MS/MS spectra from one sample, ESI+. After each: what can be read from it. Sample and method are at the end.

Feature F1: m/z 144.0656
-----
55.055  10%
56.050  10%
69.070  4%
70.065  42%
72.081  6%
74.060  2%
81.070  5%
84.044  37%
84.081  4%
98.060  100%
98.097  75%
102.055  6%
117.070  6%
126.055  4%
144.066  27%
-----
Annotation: The ion is C6H10NO3+. It comes off at 0.1 min.
Peak assignments: m/z 144.066 precursor; m/z 126.055 C6H8NO2+ (loss of H2O); m/z 102.055 C4H8NO2+ (loss of C2H2O); m/z 98.060 C5H8NO+ (loss of CH2O2); m/z 84.044 C4H6NO+ (loss of C2H4O2); m/z 72.081 C4H10N+ (loss of C2O3); m/z 70.065 C4H8N+ (loss of C2H2O3); m/z 69.070 C5H9+ (loss of CHNO3); m/z 56.050 C3H6N+ (loss of C3H4O3); m/z 55.055 C4H7+ (loss of C2H3NO3)

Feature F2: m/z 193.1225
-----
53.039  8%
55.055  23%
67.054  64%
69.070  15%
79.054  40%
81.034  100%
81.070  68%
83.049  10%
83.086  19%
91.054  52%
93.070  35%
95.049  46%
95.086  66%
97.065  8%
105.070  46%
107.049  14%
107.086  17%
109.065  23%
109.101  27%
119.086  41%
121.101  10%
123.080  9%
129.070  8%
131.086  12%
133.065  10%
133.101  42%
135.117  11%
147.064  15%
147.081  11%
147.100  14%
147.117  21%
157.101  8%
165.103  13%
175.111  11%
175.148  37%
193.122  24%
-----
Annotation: The ion is C12H17O2+. It comes off at 0.1 min.
Peak assignments: m/z 193.122 precursor; m/z 175.111 C12H15O+ (loss of H2O); m/z 157.101 C12H13+ (loss of 2 H2O); m/z 147.117 C11H15+ (loss of CH2O2); m/z 147.081 C10H11O+ (loss of C2H6O); m/z 135.117 C10H15+ (loss of C2H2O2); m/z 133.101 C10H13+ (loss of C2H4O2); m/z 133.065 C9H9O+ (loss of C3H8O); m/z 131.086 C10H11+ (loss of C2H6O2); m/z 129.070 C10H9+ (loss of C2H8O2); m/z 123.080 C8H11O+ (loss of C4H6O); m/z 121.101 C9H13+ (loss of C3H4O2); m/z 119.086 C9H11+ (loss of C3H6O2); m/z 109.101 C8H13+ (loss of C4H4O2); m/z 109.065 C7H9O+ (loss of C5H8O); m/z 107.086 C8H11+ (loss of C4H6O2); m/z 107.049 C7H7O+ (loss of C5H10O); m/z 105.070 C8H9+ (loss of C4H8O2); m/z 97.065 C6H9O+ (loss of C6H8O); m/z 95.086 C7H11+ (loss of C5H6O2); m/z 95.049 C6H7O+ (loss of C6H10O); m/z 93.070 C7H9+; m/z 91.054 C7H7+; m/z 83.086 C6H11+; m/z 83.049 C5H7O+; m/z 81.070 C6H9+; m/z 81.034 C5H5O+; m/z 79.054 C6H7+; m/z 69.070 C5H9+; m/z 67.054 C5H7+; m/z 55.055 C4H7+; m/z 53.039 C4H5+

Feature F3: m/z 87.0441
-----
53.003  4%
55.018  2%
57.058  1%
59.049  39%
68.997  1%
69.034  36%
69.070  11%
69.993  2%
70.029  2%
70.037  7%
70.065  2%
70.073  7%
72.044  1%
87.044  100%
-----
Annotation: C4H7O2+; most likely C4H6O2 as [M+H]+. No structure assigned. It comes off at 0.2 min.
Peak assignments: m/z 87.044 precursor; m/z 69.034 C4H5O+ (loss of H2O); m/z 59.049 C3H7O+ (loss of CO); m/z 55.018 C3H3O+ (loss of CH4O); m/z 53.003 C3HO+ (loss of CH6O)
Structure candidates for C4H6O2 [M+H]+, most likely first: gamma-Butyrolactone, O=C1CCCO1: 0.12; Cyclopropane carboxylic acid, O=C(O)C1CC1: 0.03; CC(=O)C(C)=O: 0.03; none of these: 0.82

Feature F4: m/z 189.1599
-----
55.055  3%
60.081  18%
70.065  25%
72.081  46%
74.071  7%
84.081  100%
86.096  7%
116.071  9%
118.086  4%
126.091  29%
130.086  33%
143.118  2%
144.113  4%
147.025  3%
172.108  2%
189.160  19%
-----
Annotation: The ion is C9H21N2O2+. Class: Carboxylic acids and derivatives. It comes off at 0.3 min.
Peak assignments: m/z 189.160 precursor; m/z 130.086 C6H12NO2+ (loss of C3H9N); m/z 126.091 C7H12NO+ (loss of C2H9NO); m/z 116.071 C5H10NO2+ (loss of C4H11N); m/z 86.096 C5H12N+; m/z 84.081 C5H10N+; m/z 72.081 C4H10N+; m/z 70.065 C4H8N+; m/z 60.081 C3H10N+

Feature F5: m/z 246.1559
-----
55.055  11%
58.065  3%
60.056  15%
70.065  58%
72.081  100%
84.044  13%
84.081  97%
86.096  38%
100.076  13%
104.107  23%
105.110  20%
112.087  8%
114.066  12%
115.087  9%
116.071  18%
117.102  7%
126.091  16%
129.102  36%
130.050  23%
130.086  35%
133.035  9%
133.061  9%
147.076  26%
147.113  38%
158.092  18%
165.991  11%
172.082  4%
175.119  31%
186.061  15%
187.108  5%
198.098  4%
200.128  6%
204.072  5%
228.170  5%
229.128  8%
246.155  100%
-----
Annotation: C9H20N5O3+; most likely C9H19N5O3 as [M+H]+. No structure assigned. It comes off at 0.3 min.
Peak assignments: m/z 246.155 precursor; m/z 187.108 C8H15N2O3+ (loss of CH5N3); m/z 175.119 C6H15N4O2+ (loss of C3H5NO); m/z 158.092 C6H12N3O2+ (loss of C3H8N2O); m/z 147.113 C6H15N2O2+ (loss of C3H5N3O); m/z 147.076 C5H11N2O3+ (loss of C4H9N3); m/z 133.061 C4H9N2O3+; m/z 130.086 C6H12NO2+; m/z 130.050 C5H8NO3+; m/z 129.102 C6H13N2O+; m/z 126.091 C7H12NO+; m/z 117.102 C5H13N2O+; m/z 116.071 C5H10NO2+; m/z 115.087 C5H11N2O+; m/z 114.066 C4H8N3O+; m/z 112.087 C5H10N3+; m/z 104.107 C5H14NO+; m/z 100.076 C5H10NO+; m/z 86.096 C5H12N+; m/z 84.081 C5H10N+; m/z 84.044 C4H6NO+; m/z 72.081 C4H10N+; m/z 70.065 C4H8N+; m/z 55.055 C4H7+
Structure candidates for C9H19N5O3 [M+H]+, most likely first: alanylarginine, CC(N)C(=O)NC(CCCN=C(N)N)C(=O)O: 0.22; Arginylalanine, CC(NC(=O)C(N)CCCNC(=N)N)C(=O)O: 0.13; none of these: 0.65

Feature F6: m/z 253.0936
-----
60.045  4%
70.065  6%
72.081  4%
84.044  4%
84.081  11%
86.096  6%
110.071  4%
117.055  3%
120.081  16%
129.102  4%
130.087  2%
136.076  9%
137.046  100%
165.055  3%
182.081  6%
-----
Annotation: Formula C10H12N4O4, ion [M+H]+. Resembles Deoxyinosine (O=c1nc[nH]c2c1ncn2C1CC(O)C(CO)O1) but not peak for peak; possibly an isomer. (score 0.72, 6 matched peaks). It comes off at 0.5 min.
Peak assignments: m/z 137.046 C5H5N4O+; m/z 117.055 C5H9O3+

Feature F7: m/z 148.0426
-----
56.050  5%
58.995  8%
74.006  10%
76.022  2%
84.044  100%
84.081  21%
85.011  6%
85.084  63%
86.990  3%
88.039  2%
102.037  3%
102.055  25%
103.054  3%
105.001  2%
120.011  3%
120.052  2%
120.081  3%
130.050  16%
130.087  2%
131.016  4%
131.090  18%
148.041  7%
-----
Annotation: The ion is C5H10NO2S+. It comes off at 0.7 min.
Peak assignments: m/z 148.041 precursor; m/z 102.055 C4H8NO2+ (loss of CH2S); m/z 85.011 C4H5S+ (loss of CH5NO2); m/z 84.081 C5H10N+ (loss of O2S); m/z 84.044 C4H6NO+ (loss of CH4OS); m/z 74.006 C2H4NS+ (loss of C3H6O2); m/z 58.995 C2H3S+ (loss of C3H7NO2); m/z 56.050 C3H6N+ (loss of C2H4O2S)

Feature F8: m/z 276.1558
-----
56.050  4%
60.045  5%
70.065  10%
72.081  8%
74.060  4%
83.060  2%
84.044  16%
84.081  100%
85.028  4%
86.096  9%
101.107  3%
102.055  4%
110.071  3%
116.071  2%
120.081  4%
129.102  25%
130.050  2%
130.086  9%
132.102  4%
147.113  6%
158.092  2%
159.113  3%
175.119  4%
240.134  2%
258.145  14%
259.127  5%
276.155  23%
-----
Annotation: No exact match. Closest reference: Lysylproline, NCCCCC(N)C(=O)N1CCCC1C(=O)O ([M+H]+ 244.1656), shifted by +31.9898 (+O2). 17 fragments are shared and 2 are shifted. So [M+H]+ of C11H21N3O5. The scaffold is a hypothesis. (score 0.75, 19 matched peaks). It comes off at 0.7 min.
Peak assignments: m/z 276.155 precursor; m/z 258.145 C11H20N3O4+ (loss of H2O); m/z 147.113 C6H15N2O2+; m/z 132.102 C6H14NO2+; m/z 130.086 C6H12NO2+; m/z 129.102 C6H13N2O+; m/z 116.071 C5H10NO2+; m/z 102.055 C4H8NO2+; m/z 101.107 C5H13N2+; m/z 86.096 C5H12N+; m/z 84.081 C5H10N+; m/z 84.044 C4H6NO+; m/z 72.081 C4H10N+; m/z 70.065 C4H8N+; m/z 60.045 C2H6NO+; m/z 56.050 C3H6N+

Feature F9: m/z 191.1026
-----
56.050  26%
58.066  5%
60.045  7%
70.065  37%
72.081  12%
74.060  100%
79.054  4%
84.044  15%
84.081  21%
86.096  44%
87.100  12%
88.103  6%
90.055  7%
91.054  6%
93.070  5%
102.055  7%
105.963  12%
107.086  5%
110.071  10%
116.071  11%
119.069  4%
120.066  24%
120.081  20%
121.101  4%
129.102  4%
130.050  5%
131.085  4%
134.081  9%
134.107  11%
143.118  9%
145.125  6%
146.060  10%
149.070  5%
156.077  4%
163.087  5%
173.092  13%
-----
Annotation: C7H15N2O4+; most likely C7H14N2O4 as [M+H]+. No structure assigned. Class: Carboxylic acids and derivatives. It comes off at 0.7 min.
Peak assignments: m/z 173.092 C7H13N2O3+ (loss of H2O); m/z 134.081 C5H12NO3+ (loss of C2H3NO); m/z 130.050 C5H8NO3+ (loss of C2H7NO); m/z 129.102 C6H13N2O+ (loss of CH2O3); m/z 120.066 C4H10NO3+ (loss of C3H5NO); m/z 116.071 C5H10NO2+ (loss of C2H5NO2); m/z 102.055 C4H8NO2+ (loss of C3H7NO2); m/z 90.055 C3H8NO2+; m/z 86.096 C5H12N+; m/z 84.081 C5H10N+; m/z 84.044 C4H6NO+; m/z 79.054 C6H7+; m/z 74.060 C3H8NO+; m/z 72.081 C4H10N+; m/z 70.065 C4H8N+; m/z 60.045 C2H6NO+; m/z 58.066 C3H8N+; m/z 56.050 C3H6N+
Structure candidates for C7H14N2O4 [M+H]+, most likely first: alanyl-threonine, CC(N)C(=O)NC(C(=O)O)C(C)O: 0.18; H-thr-ala-oh, CC(NC(=O)C(N)C(C)O)C(=O)O: 0.04; none of these: 0.78

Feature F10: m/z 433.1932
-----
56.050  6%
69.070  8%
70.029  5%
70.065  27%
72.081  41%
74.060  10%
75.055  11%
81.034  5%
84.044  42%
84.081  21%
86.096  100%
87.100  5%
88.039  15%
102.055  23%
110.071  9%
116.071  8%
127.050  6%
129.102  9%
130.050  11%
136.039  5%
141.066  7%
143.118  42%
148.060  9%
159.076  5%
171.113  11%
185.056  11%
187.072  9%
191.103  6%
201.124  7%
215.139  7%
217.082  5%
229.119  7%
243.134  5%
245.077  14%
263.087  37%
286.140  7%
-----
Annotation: C17H29N4O9+; most likely C17H28N4O9 as [M+H]+. No structure assigned. It comes off at 1.0 min.
Peak assignments: m/z 286.140 C12H20N3O5+; m/z 263.087 C9H15N2O7+; m/z 245.077 C9H13N2O6+; m/z 243.134 C11H19N2O4+; m/z 229.119 C10H17N2O4+; m/z 217.082 C8H13N2O5+; m/z 215.139 C10H19N2O3+; m/z 201.124 C9H17N2O3+; m/z 191.103 C7H15N2O4+; m/z 187.072 C7H11N2O4+; m/z 185.056 C7H9N2O4+; m/z 171.113 C8H15N2O2+; m/z 159.076 C6H11N2O3+; m/z 148.060 C5H10NO4+; m/z 143.118 C7H15N2O+; m/z 141.066 C6H9N2O2+; m/z 136.039 C7H6NO2+; m/z 130.050 C5H8NO3+; m/z 129.102 C6H13N2O+; m/z 127.050 C5H7N2O2+; m/z 116.071 C5H10NO2+; m/z 110.071 C5H8N3+; m/z 102.055 C4H8NO2+; m/z 88.039 C3H6NO2+; m/z 86.096 C5H12N+; m/z 84.081 C5H10N+; m/z 84.044 C4H6NO+; m/z 81.034 C5H5O+; m/z 75.055 C2H7N2O+; m/z 74.060 C3H8NO+; m/z 72.081 C4H10N+; m/z 70.065 C4H8N+; m/z 70.029 C3H4NO+; m/z 69.070 C5H9+; m/z 56.050 C3H6N+

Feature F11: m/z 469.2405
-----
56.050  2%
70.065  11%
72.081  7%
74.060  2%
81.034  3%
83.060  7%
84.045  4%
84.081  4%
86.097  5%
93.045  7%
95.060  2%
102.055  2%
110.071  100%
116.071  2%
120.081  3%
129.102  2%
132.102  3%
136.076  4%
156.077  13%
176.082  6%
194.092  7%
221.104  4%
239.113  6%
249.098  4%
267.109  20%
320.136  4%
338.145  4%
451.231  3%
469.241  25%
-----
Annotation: C20H33N6O7+; most likely C20H32N6O7 as [M+H]+. No structure assigned. It comes off at 1.1 min.
Peak assignments: m/z 469.241 precursor; m/z 267.109 C11H15N4O4+; m/z 194.092 C9H12N3O2+; m/z 176.082 C9H10N3O+; m/z 156.077 C6H10N3O2+; m/z 110.071 C5H8N3+; m/z 93.045 C5H5N2+; m/z 86.097 C5H12N+; m/z 84.081 C5H10N+; m/z 83.060 C4H7N2+; m/z 72.081 C4H10N+; m/z 70.065 C4H8N+
Structure candidates for C20H32N6O7 [M+H]+, most likely first: CC(C)CC(NC(=O)C(C)NC(=O)C(CCC(=O)O)NC(=O)C(N)Cc1cnc[nH]1)C(=O)O (in silico): 0.11; CCC(C)C(NC(=O)C(C)NC(=O)C(CCC(=O)O)NC(=O)C(N)Cc1cnc[nH]1)C(=O)O (in silico): 0.07; none of these: 0.82

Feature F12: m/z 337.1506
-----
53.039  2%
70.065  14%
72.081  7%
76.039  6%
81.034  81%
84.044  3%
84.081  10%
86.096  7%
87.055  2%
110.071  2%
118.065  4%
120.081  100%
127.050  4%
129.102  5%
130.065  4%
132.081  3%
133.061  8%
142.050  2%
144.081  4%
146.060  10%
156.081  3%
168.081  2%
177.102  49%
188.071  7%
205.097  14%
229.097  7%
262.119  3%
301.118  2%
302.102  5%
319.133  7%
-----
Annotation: C15H21N4O5+; most likely C15H20N4O5 as [M+H]+. No structure assigned. Class: Polypeptides. It comes off at 1.1 min.
Peak assignments: m/z 229.097 C13H13N2O2+; m/z 205.097 C11H13N2O2+; m/z 188.071 C11H10NO2+; m/z 177.102 C10H13N2O+; m/z 146.060 C9H8NO+; m/z 144.081 C10H10N+; m/z 133.061 C4H9N2O3+; m/z 129.102 C6H13N2O+; m/z 120.081 C8H10N+; m/z 86.096 C5H12N+; m/z 84.081 C5H10N+; m/z 81.034 C5H5O+; m/z 76.039 C2H6NO2+; m/z 72.081 C4H10N+; m/z 70.065 C4H8N+
Structure candidates for C15H20N4O5 [M+H]+, most likely first: NCC(=O)NC(Cc1ccccc1)C(=O)NCC(=O)NCC(=O)O: 0.30; NCC(=O)NCC(=O)N(CC(=O)O)C(=O)C(N)Cc1ccccc1: 0.04; none of these: 0.66

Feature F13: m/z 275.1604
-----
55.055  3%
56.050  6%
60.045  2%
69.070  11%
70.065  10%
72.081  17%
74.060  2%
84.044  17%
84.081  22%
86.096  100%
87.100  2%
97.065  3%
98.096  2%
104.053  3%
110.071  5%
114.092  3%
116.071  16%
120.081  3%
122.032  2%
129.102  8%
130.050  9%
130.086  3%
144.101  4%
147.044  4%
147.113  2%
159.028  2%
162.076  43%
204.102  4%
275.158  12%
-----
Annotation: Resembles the [M+H]+ spectrum of Leu-Glu (CC(C)CC(N)C(=O)NC(CCC(=O)O)C(=O)O, m/z 261.1445); the precursor differs by +CH2. (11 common, 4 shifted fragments) So [M+H]+ of C12H22N2O5. Most simply one more CH2 (methylated form or homolog), position undetermined. The scaffold is a hypothesis. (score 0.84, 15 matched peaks). It comes off at 1.3 min.
Peak assignments: m/z 275.158 precursor; m/z 162.076 C6H12NO4+; m/z 147.113 C6H15N2O2+; m/z 144.101 C7H14NO2+; m/z 130.086 C6H12NO2+; m/z 130.050 C5H8NO3+; m/z 129.102 C6H13N2O+; m/z 116.071 C5H10NO2+; m/z 114.092 C6H12NO+; m/z 98.096 C6H12N+; m/z 86.096 C5H12N+; m/z 84.081 C5H10N+; m/z 84.044 C4H6NO+; m/z 74.060 C3H8NO+; m/z 72.081 C4H10N+; m/z 70.065 C4H8N+; m/z 69.070 C5H9+; m/z 60.045 C2H6NO+

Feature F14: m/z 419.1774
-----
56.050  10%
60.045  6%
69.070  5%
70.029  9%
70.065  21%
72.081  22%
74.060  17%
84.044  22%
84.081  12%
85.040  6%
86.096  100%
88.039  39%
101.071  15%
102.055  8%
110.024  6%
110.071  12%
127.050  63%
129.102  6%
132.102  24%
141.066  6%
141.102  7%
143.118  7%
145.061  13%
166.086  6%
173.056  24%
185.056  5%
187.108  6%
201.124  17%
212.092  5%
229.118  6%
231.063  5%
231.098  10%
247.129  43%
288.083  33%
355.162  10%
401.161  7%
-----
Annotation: C16H27N4O9+; most likely C16H26N4O9 as [M+H]+. No structure assigned. Class: Polypeptides. It comes off at 1.6 min.
Peak assignments: m/z 355.162 C15H23N4O6+ (loss of CH2O2 + H2O); m/z 288.083 C10H14N3O7+; m/z 247.129 C10H19N2O5+; m/z 231.098 C9H15N2O5+; m/z 229.118 C10H17N2O4+; m/z 212.092 C10H14NO4+; m/z 201.124 C9H17N2O3+; m/z 187.108 C8H15N2O3+; m/z 185.056 C7H9N2O4+; m/z 173.056 C6H9N2O4+; m/z 166.086 C9H12NO2+; m/z 145.061 C5H9N2O3+; m/z 143.118 C7H15N2O+; m/z 141.102 C7H13N2O+; m/z 141.066 C6H9N2O2+; m/z 132.102 C6H14NO2+; m/z 129.102 C6H13N2O+; m/z 127.050 C5H7N2O2+; m/z 110.071 C5H8N3+; m/z 110.024 C5H4NO2+; m/z 102.055 C4H8NO2+; m/z 101.071 C4H9N2O+; m/z 88.039 C3H6NO2+; m/z 86.096 C5H12N+; m/z 85.040 C3H5N2O+; m/z 84.081 C5H10N+; m/z 84.044 C4H6NO+; m/z 74.060 C3H8NO+; m/z 72.081 C4H10N+; m/z 70.065 C4H8N+; m/z 70.029 C3H4NO+; m/z 69.070 C5H9+; m/z 60.045 C2H6NO+; m/z 56.050 C3H6N+
Structure candidates for C16H26N4O9 [M+H]+, most likely first: CC(C)CC(NC(=O)C(CC(=O)O)NC(=O)C(CC(=O)O)NC(=O)CN)C(=O)O (in silico): 0.07; CCC(C)C(NC(=O)C(CC(=O)O)NC(=O)C(CC(=O)O)NC(=O)CN)C(=O)O (in silico): 0.05; none of these: 0.88

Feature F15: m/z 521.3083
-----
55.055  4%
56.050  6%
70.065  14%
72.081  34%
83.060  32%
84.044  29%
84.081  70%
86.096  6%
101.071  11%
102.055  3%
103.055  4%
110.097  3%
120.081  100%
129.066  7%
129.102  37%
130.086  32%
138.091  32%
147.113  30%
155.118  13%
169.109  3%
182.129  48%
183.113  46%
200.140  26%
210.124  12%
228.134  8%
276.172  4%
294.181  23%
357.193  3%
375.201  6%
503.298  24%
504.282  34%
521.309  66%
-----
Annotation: C25H41N6O6+; most likely C25H40N6O6 as [M+H]+. No structure assigned. Class: Polypeptides. It comes off at 1.7 min.
Peak assignments: m/z 521.309 precursor; m/z 504.282 C25H38N5O6+ (loss of NH3); m/z 503.298 C25H39N6O5+ (loss of H2O); m/z 375.201 C19H27N4O4+; m/z 294.181 C15H24N3O3+; m/z 228.134 C10H18N3O3+; m/z 210.124 C10H16N3O2+; m/z 200.140 C9H18N3O2+; m/z 183.113 C9H15N2O2+; m/z 182.129 C9H16N3O+; m/z 155.118 C8H15N2O+; m/z 147.113 C6H15N2O2+; m/z 138.091 C8H12NO+; m/z 130.086 C6H12NO2+; m/z 129.102 C6H13N2O+; m/z 129.066 C5H9N2O2+; m/z 120.081 C8H10N+; m/z 101.071 C4H9N2O+; m/z 86.096 C5H12N+; m/z 84.081 C5H10N+; m/z 84.044 C4H6NO+; m/z 83.060 C4H7N2+; m/z 72.081 C4H10N+; m/z 70.065 C4H8N+; m/z 56.050 C3H6N+; m/z 55.055 C4H7+
Structure candidates for C25H40N6O6 [M+H]+, most likely first: CC(C)C(NC(=O)C(N)CCC(N)=O)C(=O)NC(Cc1ccccc1)C(=O)NC(CCCCN)C(=O)O (in silico): 0.22; none of these: 0.78

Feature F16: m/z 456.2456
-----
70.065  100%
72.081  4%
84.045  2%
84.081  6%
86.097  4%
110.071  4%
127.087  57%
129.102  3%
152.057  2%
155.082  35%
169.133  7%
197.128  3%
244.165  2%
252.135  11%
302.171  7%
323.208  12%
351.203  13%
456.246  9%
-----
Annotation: C20H34N5O7+; most likely C20H33N5O7 as [M+H]+. No structure assigned. It comes off at 1.7 min.
Peak assignments: m/z 456.246 precursor; m/z 351.203 C17H27N4O4+; m/z 302.171 C13H24N3O5+; m/z 252.135 C12H18N3O3+; m/z 169.133 C9H17N2O+; m/z 155.082 C7H11N2O2+; m/z 127.087 C6H11N2O+; m/z 84.081 C5H10N+; m/z 72.081 C4H10N+; m/z 70.065 C4H8N+
Structure candidates for C20H33N5O7 [M+H]+, most likely first: CC(C)C(NC(=O)C1CCCN1C(=O)C1CCCN1C(=O)CN)C(=O)NC(CO)C(=O)O (in silico): 0.22; none of these: 0.78

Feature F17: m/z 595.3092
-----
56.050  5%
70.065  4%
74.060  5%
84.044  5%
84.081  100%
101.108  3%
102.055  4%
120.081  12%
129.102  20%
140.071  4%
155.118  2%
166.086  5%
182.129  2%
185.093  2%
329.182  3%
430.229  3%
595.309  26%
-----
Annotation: The ion is C27H43N6O9+. It comes off at 2.0 min.
Peak assignments: m/z 595.309 precursor; m/z 166.086 C9H12NO2+; m/z 129.102 C6H13N2O+; m/z 120.081 C8H10N+; m/z 84.081 C5H10N+; m/z 84.044 C4H6NO+; m/z 74.060 C3H8NO+; m/z 70.065 C4H8N+; m/z 56.050 C3H6N+

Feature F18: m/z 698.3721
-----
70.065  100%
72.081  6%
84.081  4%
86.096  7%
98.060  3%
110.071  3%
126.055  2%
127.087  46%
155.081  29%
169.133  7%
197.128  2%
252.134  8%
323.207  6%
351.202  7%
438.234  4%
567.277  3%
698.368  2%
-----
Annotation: C31H52N7O11+; most likely C31H51N7O11 as [M+H]+. No structure assigned. It comes off at 2.3 min.
Peak assignments: m/z 698.368 precursor; m/z 252.134 C12H18N3O3+; m/z 169.133 C9H17N2O+; m/z 155.081 C7H11N2O2+; m/z 127.087 C6H11N2O+; m/z 86.096 C5H12N+; m/z 72.081 C4H10N+; m/z 70.065 C4H8N+
Structure candidates for C31H51N7O11 [M+H]+, most likely first: CCC(C)C(NC(=O)C(CCC(=O)O)NC(=O)C(CO)NC(=O)C(NC(=O)C1CCCN1C(=O)C1CCCN1C(=O)CN)C(C)C)C(=O)O (in silico): 0.07; CC(C)CC(NC(=O)C(CCC(=O)O)NC(=O)C(CO)NC(=O)C(NC(=O)C1CCCN1C(=O)C1CCCN1C(=O)CN)C(C)C)C(=O)O (in silico): 0.06; none of these: 0.87

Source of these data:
Source: Mus musculus
MS platform: Q Exactive
Method: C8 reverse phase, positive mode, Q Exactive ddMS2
Treatment: Trypanosoma cruzi infection
Time: 89 days post infection
Setting: jejunum
Material: small intestine tissue
Health: Chagas disease
Distance from anus: 35 cm
Title: Mice GIMap Small-Intestine Positive
